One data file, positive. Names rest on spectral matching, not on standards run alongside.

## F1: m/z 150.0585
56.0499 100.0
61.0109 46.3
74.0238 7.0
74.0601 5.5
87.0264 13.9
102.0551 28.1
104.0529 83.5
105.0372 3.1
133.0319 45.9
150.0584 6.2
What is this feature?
Losses: CH2O2 (formic acid (or H2O + CO)) to 104.0529. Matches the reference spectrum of Methionine. Formula C5H11NO2S, ion [M+H]+, structure CSCCC(N)C(=O)O. Observed at 7.7 min.

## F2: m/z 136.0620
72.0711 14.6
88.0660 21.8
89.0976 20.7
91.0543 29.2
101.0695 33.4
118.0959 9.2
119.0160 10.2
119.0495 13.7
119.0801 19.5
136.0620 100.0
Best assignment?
Unassigned. Observed at 7.8 min.

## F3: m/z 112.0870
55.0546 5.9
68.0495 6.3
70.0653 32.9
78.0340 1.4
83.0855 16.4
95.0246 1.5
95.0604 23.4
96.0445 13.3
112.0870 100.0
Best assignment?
Fragment formulas: 95.0604 C5H7N2+, 70.0653 C4H8N+. Ion C5H10N3+, likely [M+H]+ of C5H9N3; structure open. Observed at 7.8 min.
Chance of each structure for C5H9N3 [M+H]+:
- 2,5-dihydropyrrole-1-carboximidamide, N=C(N)N1CC=CC1 0.23
- 5-imino-3,4-dihydro-2H-pyridin-6-amine, N=C1CCCN=C1N 0.13
- 6-methyl-4,5-dihydropyrimidin-2-amine, CC1=NC(N)=NCC1 0.07
- other 0.57

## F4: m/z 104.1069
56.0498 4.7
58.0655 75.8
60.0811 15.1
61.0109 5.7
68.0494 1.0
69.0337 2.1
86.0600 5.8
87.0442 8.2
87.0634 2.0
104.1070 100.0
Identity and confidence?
Fragment formulas: 60.0811 C3H10N+, 58.0655 C3H8N+, 56.0498 C3H6N+. Composition C5H14NO+; not identified further. Observed at 7.8 min.

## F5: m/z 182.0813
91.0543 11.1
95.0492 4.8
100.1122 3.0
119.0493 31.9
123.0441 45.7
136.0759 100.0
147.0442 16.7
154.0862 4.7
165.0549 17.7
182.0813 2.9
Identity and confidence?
Assigned ions: 136.0759 C8H10NO+, 123.0441 C7H7O2+. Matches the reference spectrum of Tyrosine. Formula C9H11NO3, ion [M+H]+, structure NC(Cc1ccc(O)cc1)C(=O)O. A positional isomer or stereoisomer could give the same spectrum. Observed at 7.9 min.

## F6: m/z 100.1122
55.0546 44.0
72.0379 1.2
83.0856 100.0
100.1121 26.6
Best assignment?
Fragment formulas: 83.0856 C6H11+, 55.0546 C4H7+. Composition C6H14N+; not identified further. Observed at 7.9 min.

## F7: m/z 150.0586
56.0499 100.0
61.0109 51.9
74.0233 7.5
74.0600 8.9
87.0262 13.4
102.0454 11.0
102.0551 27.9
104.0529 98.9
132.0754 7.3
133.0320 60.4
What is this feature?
The precursor loses H3N (ammonia) to 133.0320, CH2O2 (formic acid (or H2O + CO)) to 104.0529. Methionine, C5H11NO2S, [M+H]+, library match (level 2). SMILES CSCCC(N)C(=O)O. Observed at 8.0 min.

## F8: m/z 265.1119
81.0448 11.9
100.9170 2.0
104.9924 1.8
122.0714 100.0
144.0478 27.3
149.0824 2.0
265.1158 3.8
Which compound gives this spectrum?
Peaks explained: 144.0478 C6H10NOS+, 122.0714 C6H8N3+, 81.0448 C4H5N2+. Composition C12H17N4OS+; not identified further. Observed at 8.1 min.

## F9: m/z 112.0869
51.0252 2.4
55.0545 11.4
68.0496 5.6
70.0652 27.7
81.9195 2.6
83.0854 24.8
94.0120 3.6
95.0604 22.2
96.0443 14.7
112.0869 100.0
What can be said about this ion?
Fragments: 95.0604 C5H7N2+, 70.0652 C4H8N+, 55.0545 C4H7+. Ion C5H10N3+, likely [M+H]+ of C5H9N3; structure open. Observed at 8.4 min.
Chance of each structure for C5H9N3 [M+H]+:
- 2,5-dihydropyrrole-1-carboximidamide, N=C(N)N1CC=CC1 0.23
- 5-imino-3,4-dihydro-2H-pyridin-6-amine, N=C1CCCN=C1N 0.13
- 6-methyl-4,5-dihydropyrimidin-2-amine, CC1=NC(N)=NCC1 0.07
- other 0.57

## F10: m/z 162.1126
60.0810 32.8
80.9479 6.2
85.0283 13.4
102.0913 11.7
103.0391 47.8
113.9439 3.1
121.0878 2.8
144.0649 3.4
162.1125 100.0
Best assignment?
Fragment formulas: 103.0391 C4H7O3+, 102.0913 C5H12NO+, 85.0283 C4H5O2+, 60.0810 C3H10N+. Composition C7H16NO3+; not identified further. Observed at 8.4 min.

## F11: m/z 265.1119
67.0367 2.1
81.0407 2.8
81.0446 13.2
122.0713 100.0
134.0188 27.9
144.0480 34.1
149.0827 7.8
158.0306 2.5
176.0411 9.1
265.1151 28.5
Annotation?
Main product ions: 144.0480 C6H10NOS+, 122.0713 C6H8N3+, 81.0446 C4H5N2+. Composition C12H17N4OS+; not identified further. Observed at 8.5 min.

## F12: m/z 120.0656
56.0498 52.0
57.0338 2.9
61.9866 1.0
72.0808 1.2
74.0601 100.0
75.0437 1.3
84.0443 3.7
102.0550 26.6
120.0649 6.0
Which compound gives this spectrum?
Fragments: 74.0601 C3H8NO+, 56.0498 C3H6N+. Ion C4H10NO3+, likely [M+H]+ of C4H9NO3; structure open. Observed at 8.5 min.

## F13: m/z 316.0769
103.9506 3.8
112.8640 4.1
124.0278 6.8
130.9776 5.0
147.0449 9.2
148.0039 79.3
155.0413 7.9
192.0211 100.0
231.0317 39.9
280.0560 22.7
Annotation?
Not annotated. Observed at 8.6 min.

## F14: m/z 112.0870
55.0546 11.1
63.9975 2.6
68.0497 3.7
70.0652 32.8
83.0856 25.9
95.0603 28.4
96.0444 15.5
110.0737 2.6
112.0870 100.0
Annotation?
Peaks explained: 95.0603 C5H7N2+, 70.0652 C4H8N+. Ion C5H10N3+, likely [M+H]+ of C5H9N3; structure open. Observed at 8.6 min.
Chance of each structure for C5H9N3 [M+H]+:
- 2,5-dihydropyrrole-1-carboximidamide, N=C(N)N1CC=CC1 0.23
- 5-imino-3,4-dihydro-2H-pyridin-6-amine, N=C1CCCN=C1N 0.13
- 6-methyl-4,5-dihydropyrimidin-2-amine, CC1=NC(N)=NCC1 0.07
- other 0.57

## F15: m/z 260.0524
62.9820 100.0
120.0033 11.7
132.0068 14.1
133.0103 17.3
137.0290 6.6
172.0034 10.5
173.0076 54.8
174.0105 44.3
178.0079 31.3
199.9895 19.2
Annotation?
Unknown. Observed at 8.8 min.

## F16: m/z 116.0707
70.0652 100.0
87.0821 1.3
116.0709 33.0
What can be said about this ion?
Ion C5H10NO2+, likely [M+H]+ of C5H9NO2; structure open. Observed at 9.0 min.
Chance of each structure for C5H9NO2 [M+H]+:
- Proline, O=C(O)C1CCCN1 0.41
- Allylglycine, C=CCC(N)C(=O)O 0.03
- other 0.56

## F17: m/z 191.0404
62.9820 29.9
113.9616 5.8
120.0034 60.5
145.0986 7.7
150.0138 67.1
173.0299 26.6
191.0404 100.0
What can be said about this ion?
No annotation. Observed at 9.2 min.

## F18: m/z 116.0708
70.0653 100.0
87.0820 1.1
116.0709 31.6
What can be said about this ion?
Ion C5H10NO2+, likely [M+H]+ of C5H9NO2; structure open. Observed at 9.2 min.
Chance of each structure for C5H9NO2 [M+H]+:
- Proline, O=C(O)C1CCCN1 0.41
- Allylglycine, C=CCC(N)C(=O)O 0.03
- other 0.56

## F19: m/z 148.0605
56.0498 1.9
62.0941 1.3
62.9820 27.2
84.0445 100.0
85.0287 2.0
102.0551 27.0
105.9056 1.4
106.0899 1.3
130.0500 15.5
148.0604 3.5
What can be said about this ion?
Losses: H2O (water) to 130.0500, CH2O2 (formic acid (or H2O + CO)) to 102.0551. Neutral formula C5H9NO4 ([M+H]+); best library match glutamic acid, SMILES NC(CCC(=O)O)C(=O)O. No standard was run, so an isomer is possible. Observed at 9.5 min.

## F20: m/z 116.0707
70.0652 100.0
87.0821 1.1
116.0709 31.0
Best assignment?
Ion C5H10NO2+, likely [M+H]+ of C5H9NO2; structure open. Observed at 9.6 min.
Chance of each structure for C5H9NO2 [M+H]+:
- Proline, O=C(O)C1CCCN1 0.41
- Allylglycine, C=CCC(N)C(=O)O 0.03
- other 0.56

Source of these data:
Source: Mus musculus
Mass spectrometer: Q Exactive
Method: Q Exactive; 13C6-glucose labelling
Material: bone marrow-derived macrophages
Data set: Hexokinase BMDM Metabolomics fully labeled carbon glucose
Tags: Hexokinase
Accession: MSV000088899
